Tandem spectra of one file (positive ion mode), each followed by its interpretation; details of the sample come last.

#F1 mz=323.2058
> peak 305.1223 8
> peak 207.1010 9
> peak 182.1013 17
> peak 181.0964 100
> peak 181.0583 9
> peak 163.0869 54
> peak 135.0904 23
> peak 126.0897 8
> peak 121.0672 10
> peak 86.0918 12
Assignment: No annotation. Retention time: 2.2 min.

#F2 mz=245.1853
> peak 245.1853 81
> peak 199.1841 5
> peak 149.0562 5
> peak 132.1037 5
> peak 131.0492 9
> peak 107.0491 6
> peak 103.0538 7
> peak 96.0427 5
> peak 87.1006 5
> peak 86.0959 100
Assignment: Likely formula C12H24N2O3 ([M+H]+, ion C12H25N2O3+). Retention time: 2.2 min.
Assigned peaks: 86.0959 = C5H12N+; 103.0538 = C8H7+; 107.0491 = C7H7O+; 131.0492 = C9H7O+; 245.1853 = C12H25N2O3+ precursor

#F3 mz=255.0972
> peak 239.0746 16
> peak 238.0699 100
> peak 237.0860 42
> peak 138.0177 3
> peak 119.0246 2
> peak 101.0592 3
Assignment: Ion formula C11H15N2O5+; adduct and structure open. Retention time: 2.2 min.
Assigned peaks: 237.0860 = C11H13N2O4+; 238.0699 = C11H12NO5+

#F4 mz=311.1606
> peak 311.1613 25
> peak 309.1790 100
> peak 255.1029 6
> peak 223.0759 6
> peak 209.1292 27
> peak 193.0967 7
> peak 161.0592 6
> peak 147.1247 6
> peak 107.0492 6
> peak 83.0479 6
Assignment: No annotation. Retention time: 2.3 min.

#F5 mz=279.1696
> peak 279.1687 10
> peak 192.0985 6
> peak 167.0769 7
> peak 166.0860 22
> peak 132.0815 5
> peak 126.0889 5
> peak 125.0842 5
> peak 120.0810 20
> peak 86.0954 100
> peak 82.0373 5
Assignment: Likely formula C15H22N2O3 ([M+H]+, ion C15H23N2O3+). Likely class: Carboxylic acids and derivatives. Retention time: 2.4 min.
Assigned peaks: 86.0954 = C5H12N+; 120.0810 = C8H10N+; 132.0815 = C9H10N+; 166.0860 = C9H12NO2+; 279.1687 = C15H23N2O3+ precursor
Candidates for C15H22N2O3 [M+H]+, with the chance of each: H-Leu-Phe-OH, CC(C)CC(N)C(=O)NC(Cc1ccccc1)C(=O)O 0.19; H-Ile-Phe, CCC(C)C(N)C(=O)NC(Cc1ccccc1)C(=O)O 0.09; other 0.72

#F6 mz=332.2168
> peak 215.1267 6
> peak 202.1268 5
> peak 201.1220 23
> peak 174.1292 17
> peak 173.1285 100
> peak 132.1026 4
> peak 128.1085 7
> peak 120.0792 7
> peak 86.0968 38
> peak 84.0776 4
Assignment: Likely formula C15H29N3O5 ([M+H]+, ion C15H30N3O5+). Retention time: 2.5 min.
Assigned peaks: 86.0968 = C5H12N+; 132.1026 = C6H14NO2+; 173.1285 = C8H17N2O2+; 201.1220 = C9H17N2O3+; 215.1267 = C11H19O4+
Candidates for C15H29N3O5 [M+H]+, with the chance of each: Ser-Leu-Leu, CC(C)CC(NC(=O)C(CC(C)C)NC(=O)C(N)CO)C(=O)O 0.23; Ser-Leu-Ile, CCC(C)C(NC(=O)C(CC(C)C)NC(=O)C(N)CO)C(=O)O 0.09; Ser-Ile-Leu, CCC(C)C(NC(=O)C(N)CO)C(=O)NC(CC(C)C)C(=O)O 0.07; Ser-Ile-Ile, CCC(C)C(NC(=O)C(NC(=O)C(N)CO)C(C)CC)C(=O)O 0.05; other 0.56

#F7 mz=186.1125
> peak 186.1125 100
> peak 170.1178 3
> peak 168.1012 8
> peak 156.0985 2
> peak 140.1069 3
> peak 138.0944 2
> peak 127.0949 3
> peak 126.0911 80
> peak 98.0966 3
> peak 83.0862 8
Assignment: Likely formula C9H15NO3 ([M+H]+, ion C9H16NO3+). Retention time: 2.5 min.
Assigned peaks: 83.0862 = C6H11+; 98.0966 = C6H12N+; 126.0911 = C7H12NO+; 140.1069 = C8H14NO+; 168.1012 = C9H14NO2+; 186.1125 = C9H16NO3+ precursor

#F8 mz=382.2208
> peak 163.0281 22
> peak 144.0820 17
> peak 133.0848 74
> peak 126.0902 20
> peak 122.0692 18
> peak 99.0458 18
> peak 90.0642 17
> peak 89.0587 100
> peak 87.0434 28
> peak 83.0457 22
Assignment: Ion formula C20H32NO6+; adduct and structure open. Retention time: 2.7 min.
Assigned peaks: 87.0434 = C4H7O2+; 89.0587 = C4H9O2+; 126.0902 = C7H12NO+; 133.0848 = C6H13O3+

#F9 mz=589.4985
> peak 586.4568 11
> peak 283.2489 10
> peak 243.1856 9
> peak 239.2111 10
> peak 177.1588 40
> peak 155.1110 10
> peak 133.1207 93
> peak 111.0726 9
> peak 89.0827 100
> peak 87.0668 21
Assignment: No annotation. Retention time: 2.7 min.

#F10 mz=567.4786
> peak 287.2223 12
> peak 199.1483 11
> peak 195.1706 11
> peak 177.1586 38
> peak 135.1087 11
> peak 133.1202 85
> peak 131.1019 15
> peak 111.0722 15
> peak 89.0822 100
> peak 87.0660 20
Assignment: Unknown. Retention time: 2.7 min.

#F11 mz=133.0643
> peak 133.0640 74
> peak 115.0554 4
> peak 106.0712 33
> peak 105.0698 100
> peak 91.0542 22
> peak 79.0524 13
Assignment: Ion formula C9H9O+; adduct and structure open. Retention time: 2.9 min.
Assigned peaks: 91.0542 = C7H7+; 105.0698 = C8H9+; 133.0640 = C9H9O+ precursor

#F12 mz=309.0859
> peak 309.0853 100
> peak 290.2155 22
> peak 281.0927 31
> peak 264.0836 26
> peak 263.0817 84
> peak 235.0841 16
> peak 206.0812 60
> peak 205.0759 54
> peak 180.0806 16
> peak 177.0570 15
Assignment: Likely formula C17H12N2O4 ([M+H]+, ion C17H13N2O4+). Retention time: 2.9 min.
Assigned peaks: 177.0570 = C13H7N+•; 180.0806 = C13H10N+; 205.0759 = C14H9N2+; 263.0817 = C16H11N2O2+; 281.0927 = C16H13N2O3+; 309.0853 = C17H13N2O4+ precursor
Candidates for C17H12N2O4 [M+H]+, with the chance of each: Flazin, O=C(O)c1cc2c([nH]c3ccccc32)c(-c2ccc(CO)o2)n1 0.52; O=C1c2ncccc2-c2[nH]c(=O)c3cc(CO)c(CO)cc3c21 0.03; other 0.45

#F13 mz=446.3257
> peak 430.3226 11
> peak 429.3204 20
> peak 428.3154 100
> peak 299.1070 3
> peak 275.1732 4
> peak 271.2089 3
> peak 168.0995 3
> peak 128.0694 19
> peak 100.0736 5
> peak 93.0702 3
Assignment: Ion formula C27H44NO4+; adduct and structure open. Retention time: 3.0 min.
Assigned peaks: 128.0694 = C6H10NO2+; 428.3154 = C27H42NO3+

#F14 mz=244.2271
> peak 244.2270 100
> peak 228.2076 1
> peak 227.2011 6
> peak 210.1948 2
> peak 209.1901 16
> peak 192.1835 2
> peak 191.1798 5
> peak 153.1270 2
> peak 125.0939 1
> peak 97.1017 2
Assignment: Ion formula C14H30NO2+; adduct and structure open. Retention time: 3.0 min.
Assigned peaks: 97.1017 = C7H13+; 191.1798 = C14H23+; 209.1901 = C14H25O+; 227.2011 = C14H27O2+; 244.2270 = C14H30NO2+ precursor

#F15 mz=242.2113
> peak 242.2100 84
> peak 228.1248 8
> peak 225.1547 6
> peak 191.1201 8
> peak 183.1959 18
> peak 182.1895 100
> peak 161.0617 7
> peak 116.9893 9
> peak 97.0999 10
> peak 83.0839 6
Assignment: Likely formula C14H27NO2 ([M+H]+, ion C14H28NO2+). Retention time: 3.1 min.
Assigned peaks: 97.0999 = C7H13+; 182.1895 = C12H24N+; 242.2100 = C14H28NO2+ precursor

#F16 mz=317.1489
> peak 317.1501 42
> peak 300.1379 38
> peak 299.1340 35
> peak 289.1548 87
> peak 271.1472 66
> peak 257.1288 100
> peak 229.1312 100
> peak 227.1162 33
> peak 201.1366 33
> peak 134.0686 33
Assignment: Likely formula C17H20N2O4 ([M+H]+, ion C17H21N2O4+). Retention time: 3.1 min.
Assigned peaks: 227.1162 = C14H15N2O+; 257.1288 = C15H17N2O2+; 289.1548 = C16H21N2O3+; 317.1501 = C17H21N2O4+ precursor

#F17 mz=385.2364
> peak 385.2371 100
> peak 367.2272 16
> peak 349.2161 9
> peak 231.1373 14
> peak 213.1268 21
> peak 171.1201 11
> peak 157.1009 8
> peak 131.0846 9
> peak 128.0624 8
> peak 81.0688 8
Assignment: Ion formula C24H33O4+; adduct and structure open. Retention time: 3.5 min.
Assigned peaks: 81.0688 = C6H9+; 128.0624 = C10H8+•; 131.0846 = C10H11+; 157.1009 = C12H13+; 213.1268 = C15H17O+; 231.1373 = C15H19O2+; 349.2161 = C24H29O2+; 367.2272 = C24H31O3+; 385.2371 = C24H33O4+ precursor

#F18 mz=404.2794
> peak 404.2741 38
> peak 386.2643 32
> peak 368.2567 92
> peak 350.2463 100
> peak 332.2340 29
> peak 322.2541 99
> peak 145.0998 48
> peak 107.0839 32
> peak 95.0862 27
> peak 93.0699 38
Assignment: Likely formula C24H37NO4 ([M+H]+, ion C24H38NO4+). Retention time: 3.7 min.
Assigned peaks: 93.0699 = C7H9+; 95.0862 = C7H11+; 145.0998 = C11H13+; 322.2541 = C23H32N+; 332.2340 = C21H32O3+•; 350.2463 = C24H32NO+; 368.2567 = C24H34NO2+; 404.2741 = C24H38NO4+ precursor

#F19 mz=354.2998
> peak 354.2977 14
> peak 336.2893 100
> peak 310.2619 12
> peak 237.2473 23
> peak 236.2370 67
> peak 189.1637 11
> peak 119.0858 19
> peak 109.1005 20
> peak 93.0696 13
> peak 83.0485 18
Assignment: Ion formula C21H40NO3+; adduct and structure open. Retention time: 3.7 min.
Assigned peaks: 83.0485 = C5H7O+; 93.0696 = C7H9+; 109.1005 = C8H13+; 119.0858 = C9H11+; 189.1637 = C14H21+; 236.2370 = C16H30N+; 336.2893 = C21H38NO2+; 354.2977 = C21H40NO3+ precursor

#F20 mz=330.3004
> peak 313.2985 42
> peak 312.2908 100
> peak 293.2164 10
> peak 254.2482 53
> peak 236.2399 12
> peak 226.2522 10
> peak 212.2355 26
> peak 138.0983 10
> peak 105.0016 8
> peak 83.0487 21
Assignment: Ion formula C19H40NO3+; adduct and structure open. Retention time: 3.7 min.
Assigned peaks: 83.0487 = C5H7O+; 212.2355 = C14H30N+; 226.2522 = C15H32N+; 254.2482 = C16H32NO+; 312.2908 = C19H38NO2+

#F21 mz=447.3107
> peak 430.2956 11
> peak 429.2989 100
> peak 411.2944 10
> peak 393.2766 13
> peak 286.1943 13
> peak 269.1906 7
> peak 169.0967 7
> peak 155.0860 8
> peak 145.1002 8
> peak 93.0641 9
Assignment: Ion formula C27H43O5+; adduct and structure open. Retention time: 3.8 min.
Assigned peaks: 145.1002 = C11H13+; 155.0860 = C12H11+; 269.1906 = C19H25O+; 393.2766 = C27H37O2+; 429.2989 = C27H41O4+
Candidates for C27H42O5 [M+H]+, with the chance of each: CC1CCC2(OC1)OC1CC3C4CCC5CC(O)CCC5(C)C4C(=O)C(O)C3(C)C1C2C 0.15; CC(CCC(=O)O)C1CCC2(C)C3C(=O)CC4C(C)(C)C(O)CCC4(C)C3C(=O)CC12C 0.08; other 0.77

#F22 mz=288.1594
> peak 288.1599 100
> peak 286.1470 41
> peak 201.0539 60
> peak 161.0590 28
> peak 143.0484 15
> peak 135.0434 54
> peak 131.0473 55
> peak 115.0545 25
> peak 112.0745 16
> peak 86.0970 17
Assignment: Likely formula C17H21NO3 ([M+H]+, ion C17H22NO3+). Likely class: Benzodioxoles. Retention time: 3.8 min.
Assigned peaks: 86.0970 = C5H12N+; 112.0745 = C6H10NO+; 115.0545 = C9H7+; 135.0434 = C8H7O2+; 143.0484 = C10H7O+; 161.0590 = C10H9O2+; 201.0539 = C12H9O3+; 288.1599 = C17H22NO3+ precursor
Candidates for C17H21NO3 [M+H]+, with the chance of each: 5-(1,3-benzodioxol-5-yl)-1-piperidin-1-ylpent-4-en-1-one, O=C(CCC=Cc1ccc2c(c1)OCO2)N1CCCCC1 (in silico) 0.15; other 0.85

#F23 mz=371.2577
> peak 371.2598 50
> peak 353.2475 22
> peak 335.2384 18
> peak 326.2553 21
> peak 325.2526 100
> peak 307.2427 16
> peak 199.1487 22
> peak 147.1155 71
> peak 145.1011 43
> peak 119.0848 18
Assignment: Ion formula C24H35O3+; adduct and structure open. Retention time: 4.0 min.
Assigned peaks: 119.0848 = C9H11+; 145.1011 = C11H13+; 147.1155 = C11H15+; 199.1487 = C15H19+; 307.2427 = C23H31+; 325.2526 = C23H33O+; 335.2384 = C24H31O+; 353.2475 = C24H33O2+; 371.2598 = C24H35O3+ precursor

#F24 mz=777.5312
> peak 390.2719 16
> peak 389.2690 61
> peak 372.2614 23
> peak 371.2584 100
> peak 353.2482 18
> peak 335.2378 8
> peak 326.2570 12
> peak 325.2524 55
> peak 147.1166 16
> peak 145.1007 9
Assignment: Ion formula C48H73O8+; adduct and structure open. Likely class: Steroids and steroid derivatives. Retention time: 4.0 min.
Assigned peaks: 145.1007 = C11H13+; 147.1166 = C11H15+; 325.2524 = C23H33O+; 335.2378 = C24H31O+; 353.2482 = C24H33O2+; 371.2584 = C24H35O3+; 389.2690 = C24H37O4+

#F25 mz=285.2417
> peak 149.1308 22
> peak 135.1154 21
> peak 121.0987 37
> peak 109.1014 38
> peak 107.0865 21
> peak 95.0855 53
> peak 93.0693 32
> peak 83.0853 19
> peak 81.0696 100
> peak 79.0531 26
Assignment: Ion formula C17H33O3+; adduct and structure open. Retention time: 4.0 min.
Assigned peaks: 79.0531 = C6H7+; 81.0696 = C6H9+; 83.0853 = C6H11+; 93.0693 = C7H9+; 95.0855 = C7H11+; 107.0865 = C8H11+; 109.1014 = C8H13+; 135.1154 = C10H15+

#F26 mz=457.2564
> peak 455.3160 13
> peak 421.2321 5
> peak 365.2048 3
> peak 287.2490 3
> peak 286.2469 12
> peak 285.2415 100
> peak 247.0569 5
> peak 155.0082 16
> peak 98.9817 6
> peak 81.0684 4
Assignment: No confident match or formula. Retention time: 4.1 min.

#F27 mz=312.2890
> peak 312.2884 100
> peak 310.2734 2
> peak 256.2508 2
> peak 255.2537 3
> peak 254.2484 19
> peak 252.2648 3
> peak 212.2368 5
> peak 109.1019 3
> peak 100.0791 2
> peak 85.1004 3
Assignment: Ion formula C19H38NO2+; adduct and structure open. Retention time: 4.1 min.
Assigned peaks: 85.1004 = C6H13+; 109.1019 = C8H13+; 212.2368 = C14H30N+; 254.2484 = C16H32NO+; 312.2884 = C19H38NO2+ precursor

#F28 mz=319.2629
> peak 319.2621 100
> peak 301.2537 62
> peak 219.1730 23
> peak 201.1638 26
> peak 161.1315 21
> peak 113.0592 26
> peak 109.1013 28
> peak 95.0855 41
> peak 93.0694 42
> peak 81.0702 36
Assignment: Ion formula C21H35O2+; adduct and structure open. Retention time: 4.3 min.
Assigned peaks: 81.0702 = C6H9+; 93.0694 = C7H9+; 95.0855 = C7H11+; 109.1013 = C8H13+; 113.0592 = C6H9O2+; 161.1315 = C12H17+; 201.1638 = C15H21+; 219.1730 = C15H23O+; 301.2537 = C21H33O+; 319.2621 = C21H35O2+ precursor

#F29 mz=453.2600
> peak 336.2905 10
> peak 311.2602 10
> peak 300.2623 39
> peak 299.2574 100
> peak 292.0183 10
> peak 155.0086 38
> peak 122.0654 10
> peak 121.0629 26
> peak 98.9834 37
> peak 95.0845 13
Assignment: Not annotated. Retention time: 4.4 min.

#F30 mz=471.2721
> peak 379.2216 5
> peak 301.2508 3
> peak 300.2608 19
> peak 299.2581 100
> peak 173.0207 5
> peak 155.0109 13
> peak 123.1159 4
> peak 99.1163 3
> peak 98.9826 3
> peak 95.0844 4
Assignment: Lipid LPG 15:0 (C21H43O9P, [M+H]+); chains and positions are not fixed. Retention time: 4.4 min.
Assigned peaks: 155.0109 = C3H8O5P+; 173.0207 = C3H10O6P+; 299.2581 = C18H35O3+; 379.2216 = C18H36O6P+

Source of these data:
Sample origin: Homo sapiens
Instrument: maXis
Method: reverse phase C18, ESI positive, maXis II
Extract: methanol-water (1:1)
Material: feces
Clinical group: healthy
Data set: twin study
Tags: fecal, NAFLD, twins
